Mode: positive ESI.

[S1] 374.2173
{114.0916 = 100.0 C6H12NO+ / 96.0812 = 15.1 C6H10N+ / 224.1283 = 12.0 C12H18NO3+ / 228.1594 = 9.4 C12H22NO3+ / 74.0969 = 8.6 C4H12N+ / 206.1173 = 8.4 / 101.0602 = 7.9 C5H9O2+ / 129.0911 = 6.4 C7H13O2+ / 256.1536 = 6.4 / 69.0706 = 6.2 C5H9+ / 111.0442 = 4.1 C6H7O2+ / 178.1221 = 4.0 / 55.0550 = 3.3 / 115.0754 = 3.2 / 97.0651 = 2.9 / 146.1176 = 2.3 / 83.0498 = 2.1 / 180.1384 = 2.1}
Ion C18H32NO7+, likely [M+H]+ of C18H31NO7; structure open. RT = 5.8 min

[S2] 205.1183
{86.0605 = 100.0 C4H8NO+ / 72.0450 = 87.0 C3H6NO+ / 59.0372 = 47.4 / 129.1149 = 34.6 / 205.1218 = 30.6 / 159.1165 = 19.4 / 187.0755 = 17.2 / 100.0761 = 13.2 C5H10NO+ / 145.1015 = 12.4 / 131.0855 = 10.2 / 187.1117 = 9.2 / 159.0803 = 8.3 / 55.0550 = 6.3 C4H7+ / 119.0856 = 6.2 / 105.0702 = 6.1 / 177.1267 = 5.9 / 163.1120 = 5.9 / 60.0451 = 5.7 C2H6NO+ / 114.0914 = 5.5 C6H12NO+ / 177.0903 = 5.2 / 55.0185 = 4.7 C3H3O+ / 112.0758 = 4.7 C6H10NO+ / 107.0858 = 4.4 / 79.0549 = 4.4 C6H7+ / 97.1017 = 4.3 C7H13+ / 81.0704 = 4.2 C6H9+ / 91.0547 = 4.1 C7H7+ / 149.0959 = 4.1 / 83.0860 = 4.0 C6H11+ / 135.0804 = 3.8 / 133.1017 = 3.7 / 161.0965 = 3.7 / 163.0741 = 3.6 / 121.1014 = 3.6 / 73.0527 = 3.5 / 98.0605 = 3.3}
Ion C8H17N2O4+, likely [M+H]+ of C8H16N2O4; structure open. RT = 5.8 min.
Chance of each structure for C8H16N2O4 [M+H]+: (8-amino-8-oxooctyl) nitrate, NC(=O)CCCCCCCO[N+](=O)[O-], p=0.37; not listed, p=0.63

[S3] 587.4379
{114.0916 = 100.0 C6H12NO+ / 355.2587 = 54.1 / 242.1748 = 52.8 / 514.3489 = 25.9 C26H48N3O7+ / 259.2015 = 13.5 C13H27N2O3+ / 146.1175 = 13.0 C7H16NO2+ / 482.3221 = 11.4 / 129.0910 = 9.1 C7H13O2+ / 96.0811 = 8.2 C6H10N+ / 354.2751 = 7.5 / 228.1597 = 7.2 C12H22NO3+ / 372.2852 = 6.6 / 241.1907 = 6.5 / 69.0705 = 6.2 C5H9+ / 209.1645 = 6.1 C12H21N2O+ / 341.2425 = 4.7 / 74.0970 = 3.8 / 227.1752 = 3.5 / 111.0444 = 3.4 / 223.1436 = 2.8 / 115.0756 = 2.6 / 369.2385 = 2.6 / 97.0652 = 2.5 / 496.3406 = 2.4}
Ion C30H59N4O7+, likely [M+NH4]+ of C30H55N3O7; structure open. RT = 6.0 min

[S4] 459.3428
{114.0916 = 100.0 C6H12NO+ / 146.1178 = 19.2 C7H16NO2+ / 230.1755 = 18.6 C12H24NO3+ / 74.0970 = 17.6 C4H12N+ / 129.0906 = 4.2 C7H13O2+ / 75.1003 = 3.9 / 363.1549 = 3.7 / 57.0706 = 3.4 / 83.0493 = 3.3 / 69.0706 = 3.2 / 131.0854 = 2.9 / 135.0801 = 2.8 / 321.1857 = 2.8 / 85.0649 = 2.8 / 209.0969 = 2.7 / 157.1002 = 2.7 / 123.0806 = 2.7 / 171.1168 = 2.6 / 227.1074 = 2.6 / 64.0954 = 2.4 / 93.0703 = 2.3 / 163.0746 = 2.3 / 81.0701 = 2.1}
Composition C24H47N2O6+; not identified further. RT = 6.0 min.
Chance of each structure for C12H23NO3 [2M+H]+: 6-(hexanoylamino)hexanoic acid, CCCCCC(=O)NCCCCCC(=O)O, p=0.29; methyl 6-(pentanoylamino)hexanoate, CCCCC(=O)NCCCCCC(=O)OC, p=0.08; 6-(4-methylpentanoylamino)hexanoic acid, CC(C)CCC(=O)NCCCCCC(=O)O, p=0.06; 6-(3-methylpentanoylamino)hexanoic acid, CCC(C)CC(=O)NCCCCCC(=O)O, p=0.05; not listed, p=0.52

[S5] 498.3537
{114.0916 = 100.0 C6H12NO+ / 74.0970 = 87.0 C4H12N+ / 208.1332 = 86.0 C12H18NO2+ / 96.0812 = 62.2 C6H10N+ / 242.1751 = 46.1 C13H24NO3+ / 95.0496 = 38.2 C6H7O+ / 466.3278 = 27.0 C25H44N3O5+ / 259.2021 = 20.7 C13H27N2O3+ / 146.1176 = 17.2 C7H16NO2+ / 69.0705 = 15.2 C5H9+ / 67.0548 = 14.5 C5H7+ / 129.0909 = 13.8 C7H13O2+ / 207.1490 = 12.6 C12H19N2O+ / 241.1916 = 10.7 C13H25N2O2+ / 57.0706 = 9.3 C4H9+ / 190.1230 = 8.4 C12H16NO+ / 191.1062 = 7.9 / 228.1595 = 7.5 C12H22NO3+ / 149.0603 = 7.3 C9H9O2+ / 321.2177 = 6.3 C18H29N2O3+ / 320.2323 = 5.9 / 227.1743 = 5.1 / 355.2582 = 4.5 / 372.2868 = 4.4 C19H38N3O4+ / 97.0652 = 4.3 C6H9O+ / 434.3000 = 4.3 / 127.0753 = 3.8 / 224.8791 = 3.4 / 79.0551 = 3.1 / 113.1077 = 2.6 / 121.1020 = 2.6 / 328.3911 = 2.3 / 126.0914 = 2.3 / 213.0533 = 2.3}
Ion C26H48N3O6+, likely [M+H]+ of C26H47N3O6; structure open. Likely class: Fatty Acyls. RT = 6.0 min

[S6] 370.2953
{72.0814 = 100.0 C4H10N+ / 370.2954 = 46.1 precursor / 114.0916 = 37.4 C6H12NO+ / 74.0970 = 31.6 C4H12N+ / 123.1170 = 20.8 C9H15+ / 115.0951 = 11.2 / 81.0705 = 11.0 C6H9+ / 98.0968 = 5.7 C6H12N+ / 225.1315 = 5.1 / 182.0682 = 5.1 / 217.9843 = 4.8 / 146.1177 = 4.7 C7H16NO2+ / 183.0716 = 4.4 / 57.0705 = 4.4 C4H9+ / 161.0961 = 3.9 / 218.0110 = 3.7 / 69.0705 = 3.6 / 324.2357 = 3.2 / 181.0652 = 3.0 / 224.1282 = 3.0 / 217.1431 = 3.0 / 243.1797 = 2.9 / 197.1371 = 2.9 / 100.0764 = 2.7 / 119.0858 = 2.4 / 96.0813 = 2.4 / 95.0859 = 2.4 / 67.0549 = 2.2 / 268.1244 = 2.1}
Composition C21H40NO4+; not identified further. Likely class: Fatty Acyls. RT = 6.0 min

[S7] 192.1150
{192.1145 = 100.0 precursor / 91.0314 = 43.0 C4H8Cl+ / 55.0549 = 22.4 C4H7+ / 102.0916 = 16.1 C5H12NO+ / 96.0814 = 12.2 C6H10N+ / 168.9398 = 8.8 / 57.0707 = 8.2 C4H9+ / 85.0652 = 5.4 C5H9O+ / 105.0702 = 5.3 / 109.9033 = 3.6 / 79.0546 = 3.5 C6H7+ / 72.0813 = 3.1 C4H10N+ / 122.0961 = 3.0 / 84.0812 = 2.7 C5H10N+ / 114.0913 = 2.7 C6H12NO+ / 147.1173 = 2.6 / 146.1050 = 2.5 / 108.0571 = 2.2 C4H11ClN+ / 81.0702 = 2.1 C6H9+ / 164.1070 = 1.9 / 74.0607 = 1.7 / 168.9784 = 1.6 / 96.0633 = 1.6 / 133.8877 = 1.3}
Ion C9H19ClNO+, likely [M+H]+ of C9H18ClNO; structure open. RT = 6.1 min.
Chance of each structure for C9H18ClNO [M+H]+: N-(4-chlorobutyl)pentanamide, CCCCC(=O)NCCCCCl, p=0.43; N-(4-chlorobutyl)-3-methylbutanamide, CC(C)CC(=O)NCCCCCl, p=0.18; not listed, p=0.39

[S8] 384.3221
{114.0916 = 100.0 C6H12NO+ / 170.1539 = 67.5 C10H20NO+ / 187.1805 = 25.0 C10H23N2O+ / 283.2380 = 24.8 C16H31N2O2+ / 300.2644 = 16.1 / 384.3224 = 12.3 precursor / 74.0970 = 12.2 C4H12N+ / 282.2538 = 8.7 / 169.1701 = 7.2 C10H21N2+ / 57.0705 = 6.6 C4H9+ / 96.0814 = 5.0 C6H10N+ / 209.1650 = 4.7 C12H21N2O+ / 115.0756 = 2.8 / 197.1654 = 2.7 / 227.1753 = 2.6 / 113.1077 = 2.5 / 228.1593 = 2.5 / 366.3122 = 2.4}
Ion C21H42N3O3+, likely [M+H]+ of C21H41N3O3; structure open. Likely class: Fatty Acyls. RT = 6.3 min

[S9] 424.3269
{74.0970 = 100.0 C4H12N+ / 114.0916 = 77.3 C6H12NO+ / 228.1593 = 22.0 C12H22NO3+ / 341.2436 = 10.8 / 57.0706 = 9.1 C4H9+ / 96.0811 = 4.9 C6H10N+ / 69.0706 = 4.7 C5H9+ / 209.1656 = 3.9 / 132.1018 = 3.0 / 113.1079 = 3.0 / 227.1748 = 2.9 / 197.1653 = 2.9 / 115.0758 = 2.3}
Composition C21H46NO7+; not identified further. This ion alone may not settle the call. RT = 6.3 min

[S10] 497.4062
{114.0916 = 100.0 C6H12NO+ / 170.1539 = 64.6 C10H20NO+ / 74.0971 = 43.4 C4H12N+ / 283.2367 = 24.3 / 300.2640 = 18.8 / 187.1802 = 17.7 C10H23N2O+ / 396.3200 = 15.2 / 497.4054 = 14.5 precursor / 57.0707 = 12.0 C4H9+ / 413.3467 = 9.9 / 209.1643 = 8.8 / 395.3353 = 7.9 / 282.2528 = 7.5 / 96.0809 = 6.9 C6H10N+ / 75.1003 = 6.8 / 228.1590 = 6.3 / 115.0753 = 3.9 / 227.1750 = 3.5 / 159.0813 = 3.4 / 226.1915 = 3.3 / 264.7374 = 3.2 / 197.1646 = 3.0 / 199.1107 = 3.0 / 169.1690 = 3.0 / 310.2498 = 2.8 / 322.2504 = 2.8 / 69.0705 = 2.8 / 113.1076 = 2.7 / 479.3863 = 2.5 / 56.0698 = 2.2}
Ion C27H53N4O4+, likely [M+H]+ of C27H52N4O4; structure open. Likely class: Fatty Acyls. RT = 6.4 min

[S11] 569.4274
{114.0915 = 100.0 C6H12NO+ / 242.1748 = 27.9 / 355.2587 = 13.7 / 228.1593 = 12.0 C12H22NO3+ / 372.2853 = 10.5 / 259.2014 = 9.9 C13H27N2O3+ / 569.4268 = 9.8 precursor / 468.3429 = 8.6 / 209.1648 = 7.8 C12H21N2O+ / 341.2433 = 7.5 / 146.1175 = 7.5 C7H16NO2+ / 96.0812 = 6.8 C6H10N+ / 227.1751 = 6.3 C12H23N2O2+ / 485.3696 = 6.2 / 354.2748 = 6.2 / 467.3587 = 5.9 / 69.0705 = 5.5 C5H9+ / 129.0911 = 5.5 C7H13O2+ / 113.1075 = 3.7 / 241.1907 = 3.6 / 322.2487 = 3.4 / 226.1914 = 2.3 / 197.1649 = 2.3 / 454.3273 = 2.2}
Ion C30H57N4O6+, likely [M+H]+ of C30H56N4O6; structure open. Likely class: Fatty Acyls. RT = 6.4 min.
Chance of each structure for C30H56N4O6 [M+H]+: CCCCC(=O)NCCCCCC(=O)NCCCCCC(=O)NCCCCCC(=O)NCCCCCC(=O)OC (in silico), p=0.14; not listed, p=0.86

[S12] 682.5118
{114.0916 = 100.0 C6H12NO+ / 242.1748 = 29.3 / 228.1594 = 16.6 C12H22NO3+ / 355.2590 = 14.4 C17H33N5O3+• / 682.5096 = 12.0 precursor / 341.2431 = 10.5 C16H31N5O3+• / 209.1647 = 9.9 C12H21N2O+ / 96.0812 = 9.7 C6H10N+ / 372.2856 = 8.9 / 468.3416 = 8.4 C20H46N5O7+ / 227.1754 = 8.0 C12H23N2O2+ / 259.2020 = 7.9 C13H27N2O3+ / 485.3694 = 7.7 / 322.2495 = 6.7 C18H32N3O2+ / 467.3578 = 5.8 / 69.0704 = 5.6 C5H9+ / 146.1174 = 5.0 C7H16NO2+ / 129.0913 = 4.7 C7H13O2+ / 581.4229 = 4.6 / 454.3264 = 4.6 / 74.0970 = 4.5 C4H12N+ / 113.1073 = 4.2 C6H13N2+ / 598.4556 = 4.1 C31H60N5O6+ / 226.1917 = 4.0 / 354.2758 = 3.8 / 340.2578 = 3.7 / 580.4465 = 3.5 / 197.1647 = 2.7 / 241.1909 = 2.4}
Ion C36H68N5O7+, likely [M+H]+ of C36H67N5O7; structure open. Likely class: Fatty Acyls. RT = 6.5 min

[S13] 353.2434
{208.1333 = 100.0 C12H18NO2+ / 96.0812 = 75.4 C6H10N+ / 95.0496 = 66.1 C6H7O+ / 114.0916 = 60.1 C6H12NO+ / 353.2438 = 35.1 precursor / 146.1177 = 25.0 C7H16NO2+ / 69.0706 = 15.7 C5H9+ / 129.0910 = 14.7 C7H13O2+ / 207.1492 = 12.1 C12H19N2O+ / 149.0598 = 11.2 C9H9O2+ / 191.1069 = 9.7 C12H15O2+ / 190.1231 = 8.1 C12H16NO+ / 321.2167 = 7.1 / 242.1747 = 6.5 / 97.0652 = 4.9 C6H9O+ / 218.1902 = 4.4 C15H24N+ / 180.1381 = 3.8 / 79.0550 = 3.2 / 335.2326 = 3.1 / 67.0548 = 2.7 / 112.0757 = 2.4 / 145.1013 = 2.2 / 173.0965 = 2.1}
Composition C19H33N2O4+; not identified further. Likely class: Fatty Acyls. RT = 6.6 min

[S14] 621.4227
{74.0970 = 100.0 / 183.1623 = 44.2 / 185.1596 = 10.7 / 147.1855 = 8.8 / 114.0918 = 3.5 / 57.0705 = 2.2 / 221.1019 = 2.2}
Not annotated. RT = 6.7 min

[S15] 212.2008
{69.0705 = 100.0 C5H9+ / 97.1016 = 90.8 C7H13+ / 212.2006 = 87.6 precursor / 177.1637 = 79.4 C13H21+ / 83.0861 = 78.1 C6H11+ / 57.0706 = 56.1 C4H9+ / 55.0550 = 45.7 C4H7+ / 195.1744 = 44.3 C13H23O+ / 114.0916 = 43.0 C6H12NO+ / 95.0859 = 42.8 C7H11+ / 121.1014 = 42.2 / 111.1171 = 38.3 C8H15+ / 100.0760 = 36.9 C5H10NO+ / 71.0862 = 31.7 C5H11+ / 81.0704 = 31.3 C6H9+ / 111.0809 = 26.3 C7H11O+ / 97.0652 = 25.4 C6H9O+ / 135.1164 = 25.1 C10H15+ / 107.0862 = 24.7 C8H11+ / 125.0964 = 17.9 C8H13O+ / 86.0606 = 16.9 C4H8NO+ / 109.1015 = 16.8 C8H13+ / 139.1120 = 16.4 C9H15O+ / 93.0703 = 16.3 C7H9+ / 67.0549 = 13.7 C5H7+ / 128.1073 = 13.0 C7H14NO+ / 123.1171 = 10.5 C9H15+ / 72.0816 = 9.7 C4H10N+ / 85.1017 = 9.6 C6H13+ / 170.1906 = 8.8 C11H24N+ / 156.1391 = 7.6 C9H18NO+ / 79.0547 = 7.2 C6H7+ / 86.0974 = 6.9 C5H12N+ / 142.1232 = 6.8 C8H16NO+ / 99.0810 = 6.6 C6H11O+ / 149.1329 = 6.2 C11H17+}
Composition C13H26NO+; not identified further. RT = 6.9 min

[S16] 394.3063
{74.0970 = 100.0 C4H12N+ / 114.0916 = 52.5 C6H12NO+ / 84.0814 = 15.6 C5H10N+ / 57.0707 = 9.3 C4H9+ / 121.0647 = 3.8 / 197.1648 = 2.8 / 69.0704 = 2.7 / 120.8761 = 2.7 / 180.1394 = 2.7 / 215.1433 = 2.7 / 305.2836 = 2.4 / 71.0499 = 2.3 / 92.8901 = 2.1}
Formula C22H39N3O3 ([M+H]+), rings plus double bonds: 5. No structure assigned. RT = 7.0 min

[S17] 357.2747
{114.0916 = 100.0 C6H12NO+ / 242.1749 = 19.5 C13H24NO3+ / 146.1176 = 15.5 C7H16NO2+ / 259.2012 = 12.3 / 129.0912 = 7.5 C7H13O2+ / 74.0968 = 6.1 C4H12N+ / 69.0703 = 5.9 C5H9+ / 311.1633 = 4.6 / 241.1911 = 3.9 / 297.1480 = 3.6 / 357.2735 = 3.4 precursor / 228.1598 = 3.3 / 241.1207 = 3.3 / 211.1810 = 3.2 / 157.1017 = 2.9 / 339.1577 = 2.9 / 237.1257 = 2.7 / 227.1753 = 2.6 / 269.1522 = 2.6 / 251.1435 = 2.5 / 293.1535 = 2.5 / 265.1218 = 2.5 / 93.0703 = 2.4 / 209.1326 = 2.4 / 147.0802 = 2.3 / 297.1838 = 2.3 / 321.1466 = 2.2 / 253.1200 = 2.2 / 223.1124 = 2.1 / 211.1116 = 2.1 / 119.0856 = 2.1 / 171.1166 = 2.1 / 96.0812 = 2.1 / 169.1005 = 2.0 / 195.1156 = 2.0}
Ion C19H37N2O4+, likely [M+H]+ of C19H36N2O4; structure open. Likely class: Fatty Acyls. RT = 7.0 min

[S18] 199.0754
{181.0648 = 100.0 C13H9O+ / 74.0971 = 36.8 / 153.0699 = 20.1 C12H9+ / 100.0762 = 9.9 / 69.0705 = 5.7 / 121.1012 = 3.3 / 199.0759 = 2.7 precursor / 157.1010 = 2.6 / 171.1172 = 2.4 / 143.0855 = 2.2 / 72.0450 = 2.2 / 93.0701 = 2.1 / 81.0702 = 2.1}
Ion C13H11O2+, likely [M+H]+ of C13H10O2; structure open. RT = 7.4 min.
Chance of each structure for C13H10O2 [M+H]+: Xanthydrol, OC1c2ccccc2Oc2ccccc21, p=0.05; 4-phenylbenzoic-acid, O=C(O)c1ccc(-c2ccccc2)cc1, p=0.04; 2-phenylbenzoic acid, O=C(O)c1ccccc1-c1ccccc1, p=0.03; not listed, p=0.88

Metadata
Source given for the study: environmental samples
Acquired on: Q Exactive
Sample metadata: material: seawater dissolved organic matter (PPL extract); setting: CTD cast seawater; method: LC-MS/MS positive mode, Q Exactive
Data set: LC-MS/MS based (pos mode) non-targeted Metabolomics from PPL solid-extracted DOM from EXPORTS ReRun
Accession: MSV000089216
